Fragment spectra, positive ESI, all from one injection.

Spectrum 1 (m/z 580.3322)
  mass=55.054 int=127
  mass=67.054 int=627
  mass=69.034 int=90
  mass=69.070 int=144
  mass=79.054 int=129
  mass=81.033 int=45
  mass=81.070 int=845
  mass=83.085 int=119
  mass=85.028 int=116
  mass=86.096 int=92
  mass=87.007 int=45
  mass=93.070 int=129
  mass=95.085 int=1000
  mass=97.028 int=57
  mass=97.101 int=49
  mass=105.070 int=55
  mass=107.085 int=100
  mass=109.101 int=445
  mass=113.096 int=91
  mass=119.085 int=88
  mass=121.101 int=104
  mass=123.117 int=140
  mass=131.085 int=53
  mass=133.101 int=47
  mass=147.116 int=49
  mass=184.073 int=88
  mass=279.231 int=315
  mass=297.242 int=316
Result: Ion C27H50NO12+, likely [M+NH4]+ of C27H46O12; structure open. Confidence 0.98. CE 27.5.
Peak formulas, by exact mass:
- 55.054 = C4H7+
- 67.054 = C5H7+
- 69.034 = C4H5O+
- 69.070 = C5H9+
- 79.054 = C6H7+
- 81.033 = C5H5O+
- 81.070 = C6H9+
- 83.085 = C6H11+
- 85.028 = C4H5O2+
- 87.007 = C3H3O3+
- 93.070 = C7H9+
- 95.085 = C7H11+
- 97.028 = C5H5O2+
- 97.101 = C7H13+
- 105.070 = C8H9+
- 107.085 = C8H11+
- 109.101 = C8H13+
- 113.096 = C7H13O+
- 119.085 = C9H11+
- 121.101 = C9H13+
- 123.117 = C9H15+
- 131.085 = C10H11+
- 133.101 = C10H13+
- 147.116 = C11H15+
- 279.231 = C18H31O2+
- 297.242 = C18H33O3+

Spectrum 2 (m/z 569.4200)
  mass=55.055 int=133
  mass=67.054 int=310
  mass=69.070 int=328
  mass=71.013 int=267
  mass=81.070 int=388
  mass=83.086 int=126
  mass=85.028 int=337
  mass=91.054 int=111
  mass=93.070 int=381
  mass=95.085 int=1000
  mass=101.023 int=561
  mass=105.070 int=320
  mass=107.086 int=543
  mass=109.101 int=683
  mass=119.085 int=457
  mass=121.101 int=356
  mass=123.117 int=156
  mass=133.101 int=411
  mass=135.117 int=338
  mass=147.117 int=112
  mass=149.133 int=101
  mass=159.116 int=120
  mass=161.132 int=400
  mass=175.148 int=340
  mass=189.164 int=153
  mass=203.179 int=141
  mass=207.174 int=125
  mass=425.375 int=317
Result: The ion is C36H57O5+. Confidence 0.99. CE 27.5.
Peak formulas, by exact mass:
- 55.055 = C4H7+
- 67.054 = C5H7+
- 69.070 = C5H9+
- 71.013 = C3H3O2+
- 81.070 = C6H9+
- 83.086 = C6H11+
- 85.028 = C4H5O2+
- 91.054 = C7H7+
- 93.070 = C7H9+
- 95.085 = C7H11+
- 101.023 = C4H5O3+
- 105.070 = C8H9+
- 107.086 = C8H11+
- 109.101 = C8H13+
- 119.085 = C9H11+
- 121.101 = C9H13+
- 123.117 = C9H15+
- 133.101 = C10H13+
- 135.117 = C10H15+
- 147.117 = C11H15+
- 149.133 = C11H17+
- 159.116 = C12H15+
- 161.132 = C12H17+
- 175.148 = C13H19+
- 189.164 = C14H21+
- 203.179 = C15H23+
- 207.174 = C14H23O+

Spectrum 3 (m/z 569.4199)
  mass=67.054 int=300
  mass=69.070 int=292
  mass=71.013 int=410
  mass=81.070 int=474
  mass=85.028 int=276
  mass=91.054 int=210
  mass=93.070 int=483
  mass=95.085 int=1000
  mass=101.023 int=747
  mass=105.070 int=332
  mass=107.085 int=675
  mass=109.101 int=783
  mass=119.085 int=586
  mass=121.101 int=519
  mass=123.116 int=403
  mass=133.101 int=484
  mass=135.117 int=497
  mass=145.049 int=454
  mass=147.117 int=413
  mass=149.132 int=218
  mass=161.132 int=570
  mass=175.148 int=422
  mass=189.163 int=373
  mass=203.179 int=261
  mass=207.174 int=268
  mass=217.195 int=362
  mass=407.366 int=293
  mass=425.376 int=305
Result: The ion is C36H57O5+. Likely class: Prenol lipids. Confidence 0.99. CE 27.5.
Peak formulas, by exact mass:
- 67.054 = C5H7+
- 69.070 = C5H9+
- 71.013 = C3H3O2+
- 81.070 = C6H9+
- 85.028 = C4H5O2+
- 91.054 = C7H7+
- 93.070 = C7H9+
- 95.085 = C7H11+
- 101.023 = C4H5O3+
- 105.070 = C8H9+
- 107.085 = C8H11+
- 109.101 = C8H13+
- 119.085 = C9H11+
- 121.101 = C9H13+
- 123.116 = C9H15+
- 133.101 = C10H13+
- 135.117 = C10H15+
- 145.049 = C6H9O4+
- 147.117 = C11H15+
- 149.132 = C11H17+
- 161.132 = C12H17+
- 175.148 = C13H19+
- 189.163 = C14H21+
- 203.179 = C15H23+
- 207.174 = C14H23O+
- 217.195 = C16H25+
- 407.366 = C30H47+ (loss of C6H10O5)
- 425.376 = C30H49O+ (loss of C6H8O4)

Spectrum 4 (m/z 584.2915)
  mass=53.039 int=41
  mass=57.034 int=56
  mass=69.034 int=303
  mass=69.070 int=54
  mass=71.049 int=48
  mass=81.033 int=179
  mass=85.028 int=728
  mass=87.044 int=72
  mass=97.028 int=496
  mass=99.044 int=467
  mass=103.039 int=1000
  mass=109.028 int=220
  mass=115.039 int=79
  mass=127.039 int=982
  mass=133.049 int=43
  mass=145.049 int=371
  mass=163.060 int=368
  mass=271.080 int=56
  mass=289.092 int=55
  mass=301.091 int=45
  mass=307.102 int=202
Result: Ion C25H46NO14+, likely [M+NH4]+ of C25H42O14; structure open. Confidence 0.99. CE 27.5.
Peak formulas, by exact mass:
- 53.039 = C4H5+
- 57.034 = C3H5O+
- 69.034 = C4H5O+
- 69.070 = C5H9+
- 71.049 = C4H7O+
- 81.033 = C5H5O+
- 85.028 = C4H5O2+
- 87.044 = C4H7O2+
- 97.028 = C5H5O2+
- 99.044 = C5H7O2+
- 103.039 = C4H7O3+
- 109.028 = C6H5O2+
- 115.039 = C5H7O3+
- 127.039 = C6H7O3+
- 133.049 = C5H9O4+
- 145.049 = C6H9O4+
- 163.060 = C6H11O5+
- 271.080 = C12H15O7+
- 289.092 = C12H17O8+
- 301.091 = C13H17O8+
- 307.102 = C12H19O9+

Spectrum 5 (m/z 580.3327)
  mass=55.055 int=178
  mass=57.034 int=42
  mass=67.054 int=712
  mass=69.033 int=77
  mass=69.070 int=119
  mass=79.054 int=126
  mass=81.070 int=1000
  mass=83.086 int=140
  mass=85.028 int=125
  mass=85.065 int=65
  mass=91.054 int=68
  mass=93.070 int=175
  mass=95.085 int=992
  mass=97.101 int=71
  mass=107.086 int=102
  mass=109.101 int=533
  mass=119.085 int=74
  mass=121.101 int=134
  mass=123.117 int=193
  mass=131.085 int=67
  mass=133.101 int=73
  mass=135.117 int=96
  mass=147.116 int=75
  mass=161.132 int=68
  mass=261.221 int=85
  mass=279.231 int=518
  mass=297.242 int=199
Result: Ion C27H50NO12+, likely [M+NH4]+ of C27H46O12; structure open. Confidence 0.99. CE 27.5.
Peak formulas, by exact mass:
- 55.055 = C4H7+
- 57.034 = C3H5O+
- 67.054 = C5H7+
- 69.033 = C4H5O+
- 69.070 = C5H9+
- 79.054 = C6H7+
- 81.070 = C6H9+
- 83.086 = C6H11+
- 85.028 = C4H5O2+
- 85.065 = C5H9O+
- 91.054 = C7H7+
- 93.070 = C7H9+
- 95.085 = C7H11+
- 97.101 = C7H13+
- 107.086 = C8H11+
- 109.101 = C8H13+
- 119.085 = C9H11+
- 121.101 = C9H13+
- 123.117 = C9H15+
- 131.085 = C10H11+
- 133.101 = C10H13+
- 135.117 = C10H15+
- 147.116 = C11H15+
- 161.132 = C12H17+
- 261.221 = C18H29O+
- 279.231 = C18H31O2+
- 297.242 = C18H33O3+

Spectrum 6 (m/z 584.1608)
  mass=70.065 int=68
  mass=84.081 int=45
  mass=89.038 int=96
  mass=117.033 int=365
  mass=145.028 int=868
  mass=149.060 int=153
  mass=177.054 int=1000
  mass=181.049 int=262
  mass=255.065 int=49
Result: Tentative composition C25H30NO15+. Confidence 0.87. CE 27.5.
Peak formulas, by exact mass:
- 89.038 = C7H5+
- 117.033 = C8H5O+
- 145.028 = C9H5O2+
- 149.060 = C9H9O2+
- 177.054 = C10H9O3+
- 181.049 = C9H9O4+
- 255.065 = C15H11O4+

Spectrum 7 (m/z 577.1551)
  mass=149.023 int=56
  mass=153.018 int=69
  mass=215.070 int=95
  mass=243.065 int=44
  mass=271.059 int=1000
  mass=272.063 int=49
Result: The ion is C27H29O14+. Likely class: Flavonoids. Confidence 1.00. CE 27.5.
Peak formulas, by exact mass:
- 149.023 = C8H5O3+
- 153.018 = C7H5O4+
- 215.070 = C13H11O3+
- 243.065 = C14H11O4+
- 271.059 = C15H11O5+

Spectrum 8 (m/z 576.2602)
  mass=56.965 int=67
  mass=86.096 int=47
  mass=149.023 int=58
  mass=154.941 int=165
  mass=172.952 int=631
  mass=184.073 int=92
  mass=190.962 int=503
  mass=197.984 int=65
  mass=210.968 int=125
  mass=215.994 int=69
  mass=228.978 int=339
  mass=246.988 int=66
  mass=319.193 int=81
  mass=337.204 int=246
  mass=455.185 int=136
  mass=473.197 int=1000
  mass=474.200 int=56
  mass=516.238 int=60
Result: Unassigned. CE 27.5.

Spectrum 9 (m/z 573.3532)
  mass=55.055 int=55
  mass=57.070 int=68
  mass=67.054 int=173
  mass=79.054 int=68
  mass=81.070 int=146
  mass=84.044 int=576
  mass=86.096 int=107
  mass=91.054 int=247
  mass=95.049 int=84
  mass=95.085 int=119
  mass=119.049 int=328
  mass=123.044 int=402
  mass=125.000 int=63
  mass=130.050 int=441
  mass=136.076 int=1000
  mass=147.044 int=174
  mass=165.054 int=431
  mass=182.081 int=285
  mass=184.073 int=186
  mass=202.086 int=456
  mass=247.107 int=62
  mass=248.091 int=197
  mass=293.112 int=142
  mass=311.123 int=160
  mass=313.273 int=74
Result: Ion C32H49N2O7+, likely [M+H]+ of C32H48N2O7; structure open. Likely class: Carboxylic acids and derivatives. Confidence 0.94. CE 27.5.
Structure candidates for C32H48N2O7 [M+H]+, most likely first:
- CCCCCC=CCC=CCCCCCCCC(=O)NC(CCC(=O)NC(Cc1ccc(O)cc1)C(=O)O)C(=O)O (in silico), p=0.23
- other, p=0.77
Peak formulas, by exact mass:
- 55.055 = C4H7+
- 57.070 = C4H9+
- 67.054 = C5H7+
- 79.054 = C6H7+
- 81.070 = C6H9+
- 84.044 = C4H6NO+
- 86.096 = C5H12N+
- 91.054 = C7H7+
- 95.049 = C6H7O+
- 95.085 = C7H11+
- 119.049 = C8H7O+
- 123.044 = C7H7O2+
- 130.050 = C5H8NO3+
- 136.076 = C8H10NO+
- 147.044 = C9H7O2+
- 165.054 = C9H9O3+
- 182.081 = C9H12NO3+
- 184.073 = C9H12O4+•
- 202.086 = C12H12NO2+
- 247.107 = C13H15N2O3+
- 248.091 = C13H14NO4+
- 293.112 = C14H17N2O5+
- 311.123 = C14H19N2O6+
- 313.273 = C19H37O3+

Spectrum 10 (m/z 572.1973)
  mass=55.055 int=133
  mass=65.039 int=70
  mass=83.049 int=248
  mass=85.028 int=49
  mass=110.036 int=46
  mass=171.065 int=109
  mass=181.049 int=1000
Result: Ion C25H34NO14+, likely [M+NH4]+ of C25H30O14; structure open. Confidence 0.96. CE 27.5.
Peak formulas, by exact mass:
- 55.055 = C4H7+
- 65.039 = C5H5+
- 83.049 = C5H7O+
- 85.028 = C4H5O2+
- 171.065 = C8H11O4+
- 181.049 = C9H9O4+

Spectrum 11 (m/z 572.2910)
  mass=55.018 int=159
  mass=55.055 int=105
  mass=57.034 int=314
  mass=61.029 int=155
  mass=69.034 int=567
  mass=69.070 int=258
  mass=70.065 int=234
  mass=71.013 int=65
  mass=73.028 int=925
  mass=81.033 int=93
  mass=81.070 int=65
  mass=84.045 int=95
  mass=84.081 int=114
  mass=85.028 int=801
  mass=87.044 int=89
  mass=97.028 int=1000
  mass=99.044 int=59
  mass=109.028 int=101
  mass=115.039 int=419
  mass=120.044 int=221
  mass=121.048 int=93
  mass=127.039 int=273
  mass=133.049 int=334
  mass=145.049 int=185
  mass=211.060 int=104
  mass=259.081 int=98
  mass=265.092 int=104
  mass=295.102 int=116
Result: The ion is C24H46NO14+. Confidence 1.00. CE 27.5.
Peak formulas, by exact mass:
- 55.018 = C3H3O+
- 55.055 = C4H7+
- 57.034 = C3H5O+
- 61.029 = C2H5O2+
- 69.034 = C4H5O+
- 69.070 = C5H9+
- 71.013 = C3H3O2+
- 73.028 = C3H5O2+
- 81.033 = C5H5O+
- 81.070 = C6H9+
- 85.028 = C4H5O2+
- 87.044 = C4H7O2+
- 97.028 = C5H5O2+
- 99.044 = C5H7O2+
- 109.028 = C6H5O2+
- 115.039 = C5H7O3+
- 127.039 = C6H7O3+
- 133.049 = C5H9O4+
- 145.049 = C6H9O4+
- 211.060 = C10H11O5+
- 259.081 = C11H15O7+
- 265.092 = C10H17O8+
- 295.102 = C11H19O9+

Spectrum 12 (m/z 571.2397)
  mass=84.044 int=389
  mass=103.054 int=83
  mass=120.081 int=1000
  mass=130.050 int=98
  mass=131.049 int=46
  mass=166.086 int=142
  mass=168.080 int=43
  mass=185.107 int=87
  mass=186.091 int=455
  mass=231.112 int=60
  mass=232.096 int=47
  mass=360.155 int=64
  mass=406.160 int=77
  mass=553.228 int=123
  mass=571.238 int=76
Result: Ion C28H35N4O9+, likely [M+H]+ of C28H34N4O9; structure open. Likely class: Carboxylic acids and derivatives. Confidence 0.93. CE 27.5.
Peak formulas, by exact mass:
- 84.044 = C4H6NO+
- 103.054 = C8H7+
- 120.081 = C8H10N+
- 130.050 = C5H8NO3+
- 131.049 = C9H7O+
- 166.086 = C9H12NO2+
- 168.080 = C12H10N+
- 185.107 = C12H13N2+
- 186.091 = C12H12NO+
- 231.112 = C13H15N2O2+
- 232.096 = C13H14NO3+
- 360.155 = C18H22N3O5+
- 406.160 = C19H24N3O7+ (loss of C9H11NO2)
- 553.228 = C28H33N4O8+ (loss of H2O)
- 571.238 = C28H35N4O9+ precursor

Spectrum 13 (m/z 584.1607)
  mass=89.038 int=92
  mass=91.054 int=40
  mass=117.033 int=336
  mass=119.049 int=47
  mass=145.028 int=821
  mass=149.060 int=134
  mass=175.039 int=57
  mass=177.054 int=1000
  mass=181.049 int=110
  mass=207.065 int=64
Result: Tentative composition C25H30NO15+. Confidence 0.87. CE 27.5.
Structure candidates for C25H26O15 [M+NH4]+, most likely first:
- COc1cc(C=CC(=O)OC(C(=O)O)C(O)C(O)C(OC(=O)c2cc(OC)c(O)c(OC)c2)C(=O)O)ccc1O (in silico), p=0.09
- COc1cc(C=CC(=O)OC(C(O)C(=O)O)C(O)C(OC(=O)c2cc(OC)c(O)c(OC)c2)C(=O)O)ccc1O (in silico), p=0.04
- other, p=0.87
Peak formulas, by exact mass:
- 89.038 = C7H5+
- 91.054 = C7H7+
- 117.033 = C8H5O+
- 119.049 = C8H7O+
- 145.028 = C9H5O2+
- 149.060 = C9H9O2+
- 175.039 = C10H7O3+
- 177.054 = C10H9O3+
- 181.049 = C9H9O4+
- 207.065 = C11H11O4+

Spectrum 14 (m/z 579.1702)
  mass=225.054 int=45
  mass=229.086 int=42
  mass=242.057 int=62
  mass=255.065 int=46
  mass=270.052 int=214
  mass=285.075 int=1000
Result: The ion is C27H31O14+. Likely class: Isoflavonoids. Confidence 1.00. CE 27.5.
Peak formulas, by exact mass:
- 225.054 = C14H9O3+
- 229.086 = C14H13O3+
- 255.065 = C15H11O4+
- 270.052 = C15H10O5+•
- 285.075 = C16H13O5+

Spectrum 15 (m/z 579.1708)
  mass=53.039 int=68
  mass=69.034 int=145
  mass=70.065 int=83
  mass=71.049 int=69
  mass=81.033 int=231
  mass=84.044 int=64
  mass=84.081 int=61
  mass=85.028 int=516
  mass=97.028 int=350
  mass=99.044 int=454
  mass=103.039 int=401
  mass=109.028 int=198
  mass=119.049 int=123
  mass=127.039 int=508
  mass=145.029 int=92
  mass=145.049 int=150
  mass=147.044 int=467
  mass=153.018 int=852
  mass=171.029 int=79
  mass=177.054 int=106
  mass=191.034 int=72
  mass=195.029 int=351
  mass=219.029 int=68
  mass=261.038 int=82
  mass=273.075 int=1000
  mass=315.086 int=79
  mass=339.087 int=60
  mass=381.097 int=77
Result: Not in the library, but it fragments like Naringenin-7-O-rutinoside (CC1OC(OCC2OC(Oc3cc(O)c4c(c3)OC(c3ccc(O)cc3)CC4=O)C(O)C(O)C2O)C(O)C(O)C1O) offset by -2.0157 = -H2. Likely C27H30O14, observed as [M+H]+. The link is tentative. CE 27.5.
Peak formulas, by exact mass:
- 69.034 = C4H5O+
- 71.049 = C4H7O+
- 81.033 = C5H5O+
- 85.028 = C4H5O2+
- 97.028 = C5H5O2+
- 109.028 = C6H5O2+
- 119.049 = C8H7O+
- 127.039 = C6H7O3+
- 145.029 = C9H5O2+
- 145.049 = C6H9O4+
- 147.044 = C9H7O2+
- 153.018 = C7H5O4+
- 171.029 = C7H7O5+
- 191.034 = C10H7O4+
- 195.029 = C9H7O5+
- 219.029 = C11H7O5+
- 261.038 = C13H9O6+
- 273.075 = C15H13O5+
- 315.086 = C17H15O6+
- 339.087 = C19H15O6+
- 381.097 = C21H17O7+ (loss of C6H14O7)

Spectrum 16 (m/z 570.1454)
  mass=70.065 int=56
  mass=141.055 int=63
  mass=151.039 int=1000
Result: Formula only (level 4): ion C24H28NO15+; adduct uncertain. CE 27.5.
Peak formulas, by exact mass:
- 141.055 = C7H9O3+
- 151.039 = C8H7O3+

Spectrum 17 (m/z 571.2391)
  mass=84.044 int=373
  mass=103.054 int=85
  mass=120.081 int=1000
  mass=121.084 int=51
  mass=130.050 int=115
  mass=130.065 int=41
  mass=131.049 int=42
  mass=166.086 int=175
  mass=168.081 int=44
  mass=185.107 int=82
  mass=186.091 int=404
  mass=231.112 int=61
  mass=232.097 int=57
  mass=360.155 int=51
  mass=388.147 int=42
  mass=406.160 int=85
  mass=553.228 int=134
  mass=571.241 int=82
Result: Ion C28H35N4O9+, likely [M+H]+ of C28H34N4O9; structure open. Confidence 0.94. CE 27.5.
Peak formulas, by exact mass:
- 84.044 = C4H6NO+
- 103.054 = C8H7+
- 120.081 = C8H10N+
- 130.050 = C5H8NO3+
- 130.065 = C9H8N+
- 131.049 = C9H7O+
- 166.086 = C9H12NO2+
- 168.081 = C12H10N+
- 185.107 = C12H13N2+
- 186.091 = C12H12NO+
- 231.112 = C13H15N2O2+
- 232.097 = C13H14NO3+
- 360.155 = C18H22N3O5+
- 406.160 = C19H24N3O7+ (loss of C9H11NO2)
- 553.228 = C28H33N4O8+ (loss of H2O)
- 571.241 = C28H35N4O9+ precursor

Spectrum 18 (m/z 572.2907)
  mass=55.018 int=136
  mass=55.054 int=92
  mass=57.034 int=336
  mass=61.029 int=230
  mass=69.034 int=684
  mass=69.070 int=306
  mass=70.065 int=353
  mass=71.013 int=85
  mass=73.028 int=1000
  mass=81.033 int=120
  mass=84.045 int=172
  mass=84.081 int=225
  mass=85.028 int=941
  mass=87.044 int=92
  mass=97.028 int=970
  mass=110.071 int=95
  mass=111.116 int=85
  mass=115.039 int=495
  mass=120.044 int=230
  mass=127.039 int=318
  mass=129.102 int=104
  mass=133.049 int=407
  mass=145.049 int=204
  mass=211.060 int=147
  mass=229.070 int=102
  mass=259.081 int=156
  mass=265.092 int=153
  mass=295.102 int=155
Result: The ion is C24H46NO14+. Confidence 1.00. CE 27.5.
Peak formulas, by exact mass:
- 55.018 = C3H3O+
- 55.054 = C4H7+
- 57.034 = C3H5O+
- 61.029 = C2H5O2+
- 69.034 = C4H5O+
- 69.070 = C5H9+
- 71.013 = C3H3O2+
- 73.028 = C3H5O2+
- 81.033 = C5H5O+
- 85.028 = C4H5O2+
- 87.044 = C4H7O2+
- 97.028 = C5H5O2+
- 111.116 = C8H15+
- 115.039 = C5H7O3+
- 127.039 = C6H7O3+
- 133.049 = C5H9O4+
- 145.049 = C6H9O4+
- 211.060 = C10H11O5+
- 229.070 = C10H13O6+
- 259.081 = C11H15O7+
- 265.092 = C10H17O8+
- 295.102 = C11H19O9+

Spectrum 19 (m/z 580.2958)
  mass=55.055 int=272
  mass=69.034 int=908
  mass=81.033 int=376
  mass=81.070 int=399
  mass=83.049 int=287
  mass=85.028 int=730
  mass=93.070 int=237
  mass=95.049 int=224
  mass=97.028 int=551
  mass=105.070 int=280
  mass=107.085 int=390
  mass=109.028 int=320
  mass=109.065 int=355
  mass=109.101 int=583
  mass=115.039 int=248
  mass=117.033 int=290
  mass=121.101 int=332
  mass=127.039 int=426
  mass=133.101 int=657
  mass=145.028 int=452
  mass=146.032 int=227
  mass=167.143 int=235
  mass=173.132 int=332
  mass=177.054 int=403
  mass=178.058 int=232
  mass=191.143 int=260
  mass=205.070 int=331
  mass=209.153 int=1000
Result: Ion C26H46NO13+, likely [M+NH4]+ of C26H42O13; structure open. Confidence 0.94. CE 27.5.
Peak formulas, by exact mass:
- 55.055 = C4H7+
- 69.034 = C4H5O+
- 81.033 = C5H5O+
- 81.070 = C6H9+
- 83.049 = C5H7O+
- 85.028 = C4H5O2+
- 93.070 = C7H9+
- 95.049 = C6H7O+
- 97.028 = C5H5O2+
- 105.070 = C8H9+
- 107.085 = C8H11+
- 109.028 = C6H5O2+
- 109.065 = C7H9O+
- 109.101 = C8H13+
- 115.039 = C5H7O3+
- 117.033 = C8H5O+
- 121.101 = C9H13+
- 127.039 = C6H7O3+
- 133.101 = C10H13+
- 145.028 = C9H5O2+
- 167.143 = C11H19O+
- 173.132 = C13H17+
- 177.054 = C10H9O3+
- 191.143 = C13H19O+
- 205.070 = C8H13O6+
- 209.153 = C13H21O2+

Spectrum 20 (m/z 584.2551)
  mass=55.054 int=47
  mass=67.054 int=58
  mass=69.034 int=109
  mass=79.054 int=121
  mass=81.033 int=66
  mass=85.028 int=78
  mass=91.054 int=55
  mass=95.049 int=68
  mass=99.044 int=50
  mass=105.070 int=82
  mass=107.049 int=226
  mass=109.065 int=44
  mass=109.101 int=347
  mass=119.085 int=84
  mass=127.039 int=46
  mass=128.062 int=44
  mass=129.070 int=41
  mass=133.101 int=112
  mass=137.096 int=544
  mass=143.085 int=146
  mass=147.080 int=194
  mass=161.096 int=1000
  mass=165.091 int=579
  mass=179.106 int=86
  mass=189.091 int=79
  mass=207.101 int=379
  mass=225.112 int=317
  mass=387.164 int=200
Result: Ion C24H42NO15+, likely [M+NH4]+ of C24H38O15; structure open. Confidence 0.99. CE 27.5.
Peak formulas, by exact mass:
- 55.054 = C4H7+
- 67.054 = C5H7+
- 69.034 = C4H5O+
- 79.054 = C6H7+
- 81.033 = C5H5O+
- 85.028 = C4H5O2+
- 91.054 = C7H7+
- 95.049 = C6H7O+
- 99.044 = C5H7O2+
- 105.070 = C8H9+
- 107.049 = C7H7O+
- 109.065 = C7H9O+
- 109.101 = C8H13+
- 119.085 = C9H11+
- 127.039 = C6H7O3+
- 129.070 = C10H9+
- 133.101 = C10H13+
- 137.096 = C9H13O+
- 143.085 = C11H11+
- 147.080 = C10H11O+
- 161.096 = C11H13O+
- 165.091 = C10H13O2+
- 179.106 = C11H15O2+
- 189.091 = C12H13O2+
- 207.101 = C12H15O3+
- 225.112 = C12H17O4+
- 387.164 = C18H27O9+ (loss of C6H15NO6)

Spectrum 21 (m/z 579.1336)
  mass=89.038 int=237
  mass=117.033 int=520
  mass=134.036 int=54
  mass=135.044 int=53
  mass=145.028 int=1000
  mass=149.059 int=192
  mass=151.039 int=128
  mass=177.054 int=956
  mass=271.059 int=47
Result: Tentative composition C26H27O15+. Confidence 0.79. CE 27.5.
Peak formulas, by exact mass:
- 89.038 = C7H5+
- 117.033 = C8H5O+
- 135.044 = C8H7O2+
- 145.028 = C9H5O2+
- 149.059 = C9H9O2+
- 151.039 = C8H7O3+
- 177.054 = C10H9O3+
- 271.059 = C15H11O5+

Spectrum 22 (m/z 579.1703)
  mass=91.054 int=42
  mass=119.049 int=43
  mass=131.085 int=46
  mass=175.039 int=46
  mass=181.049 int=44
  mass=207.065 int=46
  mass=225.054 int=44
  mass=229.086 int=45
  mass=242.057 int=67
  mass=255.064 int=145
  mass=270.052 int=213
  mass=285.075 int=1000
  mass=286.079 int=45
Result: The ion is C27H31O14+. Likely class: Isoflavonoids. Confidence 1.00. CE 27.5.
Peak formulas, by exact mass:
- 91.054 = C7H7+
- 119.049 = C8H7O+
- 131.085 = C10H11+
- 175.039 = C10H7O3+
- 181.049 = C9H9O4+
- 207.065 = C11H11O4+
- 225.054 = C14H9O3+
- 229.086 = C14H13O3+
- 255.064 = C15H11O4+
- 270.052 = C15H10O5+•
- 285.075 = C16H13O5+

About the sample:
Species named by the depositors: Glycine max
Mass spectrometer: Q Exactive
Title: Reference metabolome of Glycine max, several tissues, redundant spectra removed
